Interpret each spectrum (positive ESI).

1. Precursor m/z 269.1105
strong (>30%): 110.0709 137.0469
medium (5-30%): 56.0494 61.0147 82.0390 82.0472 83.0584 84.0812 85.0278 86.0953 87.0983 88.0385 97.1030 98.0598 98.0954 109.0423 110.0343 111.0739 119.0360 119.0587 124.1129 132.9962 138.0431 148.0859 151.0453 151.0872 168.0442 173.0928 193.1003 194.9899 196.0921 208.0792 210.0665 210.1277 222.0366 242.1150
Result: C10H18N2NaO5+; most likely C10H18N2O5 as [M+Na]+. No structure assigned. This ion alone may not settle the call. Estimated probability 0.92. Observed at 123 s.
Assigned peaks: 56.0494 C3H6N+ | 83.0584 C2H8N2Na+ | 84.0812 C5H10N+ | 85.0278 C4H5O2+ | 88.0385 C3H6NO2+ | 98.0598 C5H8NO+ | 119.0587 C5H8N2Na+ | 124.1129 C8H14N+ | 137.0469 C7H7NO2+• | 138.0431 C6H6N2O2+• | 151.0872 C8H11N2O+ | 173.0928 C7H13N2O3+

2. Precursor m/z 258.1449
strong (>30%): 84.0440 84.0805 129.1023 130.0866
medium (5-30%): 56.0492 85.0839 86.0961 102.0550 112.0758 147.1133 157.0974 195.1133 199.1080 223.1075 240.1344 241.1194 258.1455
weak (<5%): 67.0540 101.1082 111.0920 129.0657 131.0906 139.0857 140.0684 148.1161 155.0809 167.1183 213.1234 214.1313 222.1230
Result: Composition C11H20N3O4+; not identified further. Estimated probability 1.00. Observed at 80 s.
Assigned peaks: 56.0492 C3H6N+ | 84.0440 C4H6NO+ | 84.0805 C5H10N+ | 86.0961 C5H12N+ | 101.1082 C5H13N2+ | 102.0550 C4H8NO2+ | 112.0758 C6H10NO+ | 129.0657 C5H9N2O2+ | 129.1023 C6H13N2O+ | 130.0866 C6H12NO2+ | 147.1133 C6H15N2O2+ | 157.0974 C7H13N2O2+ | 195.1133 C10H15N2O2+ | 199.1080 C9H15N2O3+ | 223.1075 C11H15N2O3+ | 240.1344 C11H18N3O3+ | 241.1194 C11H17N2O4+ | 258.1455 precursor

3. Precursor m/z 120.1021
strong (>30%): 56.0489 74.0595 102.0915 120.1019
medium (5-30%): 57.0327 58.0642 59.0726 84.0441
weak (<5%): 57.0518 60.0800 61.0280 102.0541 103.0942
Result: Composition C5H14NO2+; not identified further. Estimated probability 0.99. Observed at 71 s.
Assigned peaks: 56.0489 C3H6N+ | 57.0327 C3H5O+ | 58.0642 C3H8N+ | 74.0595 C3H8NO+ | 102.0915 C5H12NO+ | 120.1019 precursor

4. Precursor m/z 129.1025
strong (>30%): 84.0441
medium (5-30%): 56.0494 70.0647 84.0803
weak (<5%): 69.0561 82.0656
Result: Composition C6H13N2O+; not identified further. Estimated probability 1.00. Observed at 96 s.
Assigned peaks: 56.0494 C3H6N+ | 70.0647 C4H8N+ | 84.0441 C4H6NO+ | 84.0803 C5H10N+

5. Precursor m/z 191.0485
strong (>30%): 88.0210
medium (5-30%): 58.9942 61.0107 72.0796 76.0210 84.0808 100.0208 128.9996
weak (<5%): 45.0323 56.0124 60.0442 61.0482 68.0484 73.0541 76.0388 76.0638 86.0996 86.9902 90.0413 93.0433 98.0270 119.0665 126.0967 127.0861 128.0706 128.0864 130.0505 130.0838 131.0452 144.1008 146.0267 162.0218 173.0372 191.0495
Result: C6H11N2O3S+; most likely C6H10N2O3S as [M+H]+. No structure assigned. Class: Carboxylic acids and derivatives. Estimated probability 0.91. Observed at 83 s.
Assigned peaks: 58.9942 C2H3S+ | 61.0107 C2H5S+ | 76.0210 C2H6NS+ | 76.0388 C2H6NO2+ | 84.0808 C5H10N+ | 88.0210 C3H6NS+ | 100.0208 C4H6NS+ | 146.0267 C5H8NO2S+ | 191.0495 precursor
Structure candidates for C6H10N2O3S [M+H]+, most likely first: 2-[[(4R)-1,3-thiazolidine-4-carbonyl]amino]acetic acid, O=C(O)CNC(=O)C1CSCN1 (in silico) (0.22) | none of these (0.78)

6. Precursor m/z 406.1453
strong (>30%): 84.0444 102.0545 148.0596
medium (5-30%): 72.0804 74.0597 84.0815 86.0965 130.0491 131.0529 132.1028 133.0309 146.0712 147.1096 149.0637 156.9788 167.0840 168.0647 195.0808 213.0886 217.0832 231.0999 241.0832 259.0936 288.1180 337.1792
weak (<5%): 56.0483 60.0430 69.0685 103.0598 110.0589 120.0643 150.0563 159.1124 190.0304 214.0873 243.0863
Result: C15H24N3O10+; most likely C15H23N3O10 as [M+H]+. No structure assigned. Estimated probability 0.95. Observed at 95 s.
Assigned peaks: 72.0804 C4H10N+ | 74.0597 C3H8NO+ | 84.0444 C4H6NO+ | 84.0815 C5H10N+ | 86.0965 C5H12N+ | 102.0545 C4H8NO2+ | 130.0491 C5H8NO3+ | 132.1028 C6H14NO2+ | 146.0712 C8H8N3+ | 159.1124 C7H15N2O2+ | 195.0808 C14H11O+ | 214.0873 C13H12NO2+ | 231.0999 C12H13N3O2+• | 259.0936 C10H15N2O6+
Structure candidates for C15H23N3O10 [M+H]+, most likely first: H-Glu-Glu-Glu-OH, NC(CCC(=O)O)C(=O)NC(CCC(=O)O)C(=O)NC(CCC(=O)O)C(=O)O (0.49) | NC(CCC(=O)O)C(=O)OC(=O)CCC(N)C(=O)OC(=O)C(N)CCC(=O)O (0.03) | none of these (0.48)

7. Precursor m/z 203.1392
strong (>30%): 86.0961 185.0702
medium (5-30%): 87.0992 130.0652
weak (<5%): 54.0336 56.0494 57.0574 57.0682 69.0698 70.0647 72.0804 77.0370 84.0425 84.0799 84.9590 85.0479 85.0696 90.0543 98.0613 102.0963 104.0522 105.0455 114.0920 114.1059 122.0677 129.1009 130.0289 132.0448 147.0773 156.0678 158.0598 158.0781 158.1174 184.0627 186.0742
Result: C9H19N2O3+; most likely C9H18N2O3 as [M+H]+. No structure assigned. Estimated probability 0.95. Observed at 162 s.
Assigned peaks: 72.0804 C4H10N+ | 84.0799 C5H10N+ | 86.0961 C5H12N+

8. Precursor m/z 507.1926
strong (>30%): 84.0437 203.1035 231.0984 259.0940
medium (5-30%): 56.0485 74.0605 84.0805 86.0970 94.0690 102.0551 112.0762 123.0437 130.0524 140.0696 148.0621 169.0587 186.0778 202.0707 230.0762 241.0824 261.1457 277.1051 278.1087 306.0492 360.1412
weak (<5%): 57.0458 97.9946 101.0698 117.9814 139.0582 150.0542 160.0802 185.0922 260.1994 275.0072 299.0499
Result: C19H31N4O12+; most likely C19H30N4O12 as [M+H]+. No structure assigned. Estimated probability 0.95. Observed at 113 s.
Assigned peaks: 74.0605 C3H8NO+ | 84.0437 C4H6NO+ | 84.0805 C5H10N+ | 86.0970 C5H12N+ | 102.0551 C4H8NO2+ | 112.0762 C6H10NO+ | 123.0437 C7H7O2+ | 150.0542 C8H8NO2+ | 185.0922 C8H13N2O3+ | 202.0707 C8H12NO5+ | 203.1035 C8H15N2O4+ | 231.0984 C9H15N2O5+ | 241.0824 C10H13N2O5+ | 261.1457 C11H21N2O5+ | 360.1412 C14H22N3O8+
Structure candidates for C19H30N4O12 [M+H]+, most likely first: CC(O)C(N)C(=O)NC(CCC(=O)O)C(=O)NC(CCC(=O)O)C(=O)NC(CCC(=O)O)C(=O)O (in silico) (0.11) | none of these (0.89)

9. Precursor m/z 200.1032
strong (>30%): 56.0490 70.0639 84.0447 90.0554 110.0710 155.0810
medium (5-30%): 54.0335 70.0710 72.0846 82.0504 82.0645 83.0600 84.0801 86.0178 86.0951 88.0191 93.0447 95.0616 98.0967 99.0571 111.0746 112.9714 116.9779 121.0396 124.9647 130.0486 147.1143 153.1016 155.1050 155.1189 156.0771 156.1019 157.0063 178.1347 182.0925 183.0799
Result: Composition C8H14N3O3+; not identified further. Estimated probability 0.96. Observed at 104 s.
Assigned peaks: 54.0335 C3H4N+ | 56.0490 C3H6N+ | 82.0645 C5H8N+ | 83.0600 C4H7N2+ | 84.0447 C4H6NO+ | 84.0801 C5H10N+ | 90.0554 C3H8NO2+ | 93.0447 C5H5N2+ | 98.0967 C6H12N+ | 110.0710 C5H8N3+ | 121.0396 C6H5N2O+ | 155.0810 C7H11N2O2+ | 156.0771 C6H10N3O2+ | 182.0925 C8H12N3O2+

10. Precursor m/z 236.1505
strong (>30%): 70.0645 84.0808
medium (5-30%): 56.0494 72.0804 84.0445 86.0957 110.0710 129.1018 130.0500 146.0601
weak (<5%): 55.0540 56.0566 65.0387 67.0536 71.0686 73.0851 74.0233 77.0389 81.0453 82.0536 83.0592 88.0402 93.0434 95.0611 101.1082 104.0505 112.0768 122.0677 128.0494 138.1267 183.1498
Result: Composition C11H18N5O+; not identified further. This ion alone may not settle the call. Estimated probability 0.98. Observed at 166 s.
Assigned peaks: 56.0494 C3H6N+ | 70.0645 C4H8N+ | 72.0804 C4H10N+ | 84.0445 C4H6NO+ | 84.0808 C5H10N+ | 86.0957 C5H12N+ | 101.1082 C5H13N2+ | 110.0710 C5H8N3+ | 112.0768 C6H10NO+ | 128.0494 C9H6N+ | 129.1018 C6H13N2O+ | 146.0601 C9H8NO+

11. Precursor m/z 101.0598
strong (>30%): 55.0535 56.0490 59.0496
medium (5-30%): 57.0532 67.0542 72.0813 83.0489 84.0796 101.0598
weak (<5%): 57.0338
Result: C5H9O2+; most likely C5H8O2 as [M+H]+. No structure assigned. Estimated probability 0.98. Observed at 79 s.
Assigned peaks: 55.0535 C4H7+ | 57.0338 C3H5O+ | 59.0496 C3H7O+ | 83.0489 C5H7O+ | 101.0598 precursor
Structure candidates for C5H8O2 [M+H]+, most likely first: 5-valerolactone, O=C1CCCCO1 (0.49) | 4-pentenoic acid, C=CCCC(=O)O (0.05) | Gamma-Valerolactone, CC1CCC(=O)O1 (0.05) | Glutaraldehyde, O=CCCCC=O (0.03) | none of these (0.38)

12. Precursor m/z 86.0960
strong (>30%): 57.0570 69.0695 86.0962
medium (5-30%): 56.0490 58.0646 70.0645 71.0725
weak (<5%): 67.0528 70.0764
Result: C5H12N+; most likely C5H11N as [M+H]+. No structure assigned. Estimated probability 0.92. Observed at 86 s.
Assigned peaks: 56.0490 C3H6N+ | 58.0646 C3H8N+ | 69.0695 C5H9+ | 70.0645 C4H8N+ | 86.0962 precursor
Structure candidates for C5H11N [M+H]+, most likely first: pentan-2-imine, CCCC(C)=N (0.12) | 2-methylbutan-1-imine, CCC(C)C=N (0.07) | none of these (0.81)

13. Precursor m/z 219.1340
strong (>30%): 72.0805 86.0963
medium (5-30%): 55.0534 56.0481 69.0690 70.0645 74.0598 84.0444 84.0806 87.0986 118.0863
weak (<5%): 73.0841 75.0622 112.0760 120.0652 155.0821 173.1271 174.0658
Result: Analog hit: Threonylleucine | CC(C)CC(NC(=O)C(N)C(C)O)C(=O)O | [M+H]+ | delta -14.0157 | -CH2. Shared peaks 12, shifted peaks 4. Formula C9H18N2O4, [M+H]+. Treat the relationship as a lead only. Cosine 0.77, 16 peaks. Observed at 86 s.
Assigned peaks: 55.0534 C4H7+ | 69.0690 C5H9+ | 70.0645 C4H8N+ | 72.0805 C4H10N+ | 74.0598 C3H8NO+ | 84.0444 C4H6NO+ | 84.0806 C5H10N+ | 86.0963 C5H12N+ | 118.0863 C5H12NO2+

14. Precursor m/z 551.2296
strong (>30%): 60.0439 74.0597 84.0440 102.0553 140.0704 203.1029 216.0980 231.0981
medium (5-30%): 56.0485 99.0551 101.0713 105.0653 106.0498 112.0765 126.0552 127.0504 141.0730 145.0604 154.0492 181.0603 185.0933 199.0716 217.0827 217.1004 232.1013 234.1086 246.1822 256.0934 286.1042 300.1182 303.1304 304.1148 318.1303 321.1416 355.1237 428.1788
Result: C20H35N6O12+; most likely C20H34N6O12 as [M+H]+. No structure assigned. Estimated probability 0.98. Observed at 80 s.
Assigned peaks: 60.0439 C2H6NO+ | 74.0597 C3H8NO+ | 84.0440 C4H6NO+ | 99.0551 C4H7N2O+ | 101.0713 C4H9N2O+ | 102.0553 C4H8NO2+ | 105.0653 C3H9N2O2+ | 106.0498 C3H8NO3+ | 112.0765 C6H10NO+ | 126.0552 C6H8NO2+ | 127.0504 C5H7N2O2+ | 140.0704 C7H10NO2+ | 145.0604 C5H9N2O3+ | 154.0492 C7H8NO3+ | 181.0603 C8H9N2O3+ | 199.0716 C8H11N2O4+ | 203.1029 C8H15N2O4+ | 216.0980 C8H14N3O4+ | 231.0981 C9H15N2O5+ | 234.1086 C8H16N3O5+ | 246.1822 C11H24N3O3+ | 256.0934 C10H14N3O5+ | 286.1042 C11H16N3O6+ | 303.1304 C11H19N4O6+ | 304.1148 C11H18N3O7+ | 318.1303 C12H20N3O7+ | 321.1416 C11H21N4O7+ | 355.1237 C13H23O11+ | 428.1788 C17H26N5O8+
Structure candidates for C20H34N6O12 [M+H]+, most likely first: CC(O)C(N)C(=O)NC(CCC(=O)O)C(=O)NC(CO)C(=O)NC(CCC(N)=O)C(=O)NC(CO)C(=O)O (in silico) (0.11) | none of these (0.89)

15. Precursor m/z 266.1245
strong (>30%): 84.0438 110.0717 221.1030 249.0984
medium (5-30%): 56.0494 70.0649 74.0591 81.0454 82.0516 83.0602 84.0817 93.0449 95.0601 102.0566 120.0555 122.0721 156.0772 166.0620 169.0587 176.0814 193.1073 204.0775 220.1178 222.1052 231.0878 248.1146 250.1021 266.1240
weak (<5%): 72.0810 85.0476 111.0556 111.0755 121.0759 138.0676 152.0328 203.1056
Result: C11H16N5O3+; most likely C11H15N5O3 as [M+H]+. No structure assigned. Estimated probability 0.83. Observed at 77 s.
Assigned peaks: 56.0494 C3H6N+ | 70.0649 C4H8N+ | 81.0454 C4H5N2+ | 83.0602 C4H7N2+ | 84.0438 C4H6NO+ | 84.0817 C5H10N+ | 93.0449 C5H5N2+ | 95.0601 C5H7N2+ | 110.0717 C5H8N3+ | 111.0556 C5H7N2O+ | 120.0555 C6H6N3+ | 121.0759 C7H9N2+ | 122.0721 C6H8N3+ | 156.0772 C6H10N3O2+ | 166.0620 C7H8N3O2+ | 176.0814 C9H10N3O+ | 204.0775 C10H10N3O2+ | 221.1030 C10H13N4O2+ | 231.0878 C11H11N4O2+ | 248.1146 C11H14N5O2+ | 249.0984 C11H13N4O3+ | 266.1240 precursor
Structure candidates, most likely first: NC(=O)CCC1NC(=O)C(Cc2cnc[nH]2)NC1=O as [M+H]+ (in silico) (0.16) | NC(=O)C(Cc1cnc[nH]1)NC(=O)C1CCC(=O)N1 as [M+H]+ (0.06) | glutaminylhistidine, NC(=O)CCC(N)C(=O)NC(Cc1cnc[nH]1)C(=O)O as [M+H-H2O]+ (0.03) | none of these (0.75)

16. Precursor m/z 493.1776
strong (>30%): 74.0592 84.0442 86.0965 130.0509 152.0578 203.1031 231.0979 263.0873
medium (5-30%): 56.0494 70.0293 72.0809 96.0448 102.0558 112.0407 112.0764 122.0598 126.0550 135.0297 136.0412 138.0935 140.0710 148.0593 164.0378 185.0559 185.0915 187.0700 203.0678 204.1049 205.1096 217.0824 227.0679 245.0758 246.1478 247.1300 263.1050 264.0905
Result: C18H29N4O12+; most likely C18H28N4O12 as [M+H]+. No structure assigned. Class: Polypeptides. Estimated probability 0.97. Observed at 100 s.
Assigned peaks: 56.0494 C3H6N+ | 70.0293 C3H4NO+ | 72.0809 C4H10N+ | 84.0442 C4H6NO+ | 86.0965 C5H12N+ | 96.0448 C5H6NO+ | 102.0558 C4H8NO2+ | 112.0764 C6H10NO+ | 122.0598 C7H8NO+ | 126.0550 C6H8NO2+ | 130.0509 C5H8NO3+ | 140.0710 C7H10NO2+ | 152.0578 C7H8N2O2+• | 185.0559 C7H9N2O4+ | 185.0915 C8H13N2O3+ | 203.1031 C8H15N2O4+ | 217.0824 C8H13N2O5+ | 231.0979 C9H15N2O5+ | 247.1300 C10H19N2O5+ | 263.0873 C9H15N2O7+
Structure candidates for C18H28N4O12 [M+H]+, most likely first: CC(O)C(N)C(=O)NC(CCC(=O)O)C(=O)NC(CC(=O)O)C(=O)NC(CCC(=O)O)C(=O)O (in silico) (0.14) | none of these (0.86)

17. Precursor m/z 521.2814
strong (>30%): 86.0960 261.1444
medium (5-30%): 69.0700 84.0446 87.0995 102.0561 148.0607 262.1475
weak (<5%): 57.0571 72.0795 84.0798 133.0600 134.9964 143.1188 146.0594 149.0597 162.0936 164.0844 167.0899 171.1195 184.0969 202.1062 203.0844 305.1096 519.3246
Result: Composition C22H41N4O10+; not identified further. Estimated probability 0.91. Observed at 153 s.
Assigned peaks: 69.0700 C5H9+ | 84.0446 C4H6NO+ | 86.0960 C5H12N+ | 143.1188 C7H15N2O+ | 148.0607 C5H10NO4+ | 261.1444 C11H21N2O5+

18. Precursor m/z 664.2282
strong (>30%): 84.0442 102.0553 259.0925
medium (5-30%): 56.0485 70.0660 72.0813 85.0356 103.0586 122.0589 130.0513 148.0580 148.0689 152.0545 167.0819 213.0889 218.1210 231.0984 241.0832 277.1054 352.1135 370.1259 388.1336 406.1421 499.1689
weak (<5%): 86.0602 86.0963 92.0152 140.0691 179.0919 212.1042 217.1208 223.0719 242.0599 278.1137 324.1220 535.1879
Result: C25H38N5O16+; most likely C25H37N5O16 as [M+H]+. No structure assigned. Estimated probability 0.91. Observed at 154 s.
Assigned peaks: 70.0660 C4H8N+ | 72.0813 C4H10N+ | 84.0442 C4H6NO+ | 86.0602 C4H8NO+ | 86.0963 C5H12N+ | 102.0553 C4H8NO2+ | 167.0819 C8H11N2O2+ | 179.0919 C7H15O5+ | 223.0719 C10H11N2O4+ | 231.0984 C9H15N2O5+ | 259.0925 C10H15N2O6+ | 278.1137 C13H16N3O4+ | 352.1135 C15H18N3O7+ | 370.1259 C15H20N3O8+ | 406.1421 C10H24N5O12+ | 535.1879 C20H31N4O13+
Structure candidates for C25H37N5O16 [M+H]+, most likely first: NC(CCC(=O)O)C(=O)NC(CCC(=O)O)C(=O)NC(CCC(=O)O)C(=O)NC(CCC(=O)O)C(=O)NC(CCC(=O)O)C(=O)O (in silico) (0.12) | none of these (0.88)

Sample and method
Source: Pseudomonas aeruginosa
MS platform: timsTOF Pro
Run details: material: bacterial cell pellet; medium: LB medium; method: reversed-phase C18 LC-MS, ESI positive, timsTOF Pro; strain: isolate CH2706; time: grown to OD600 about 2; extract: methanol
Dataset: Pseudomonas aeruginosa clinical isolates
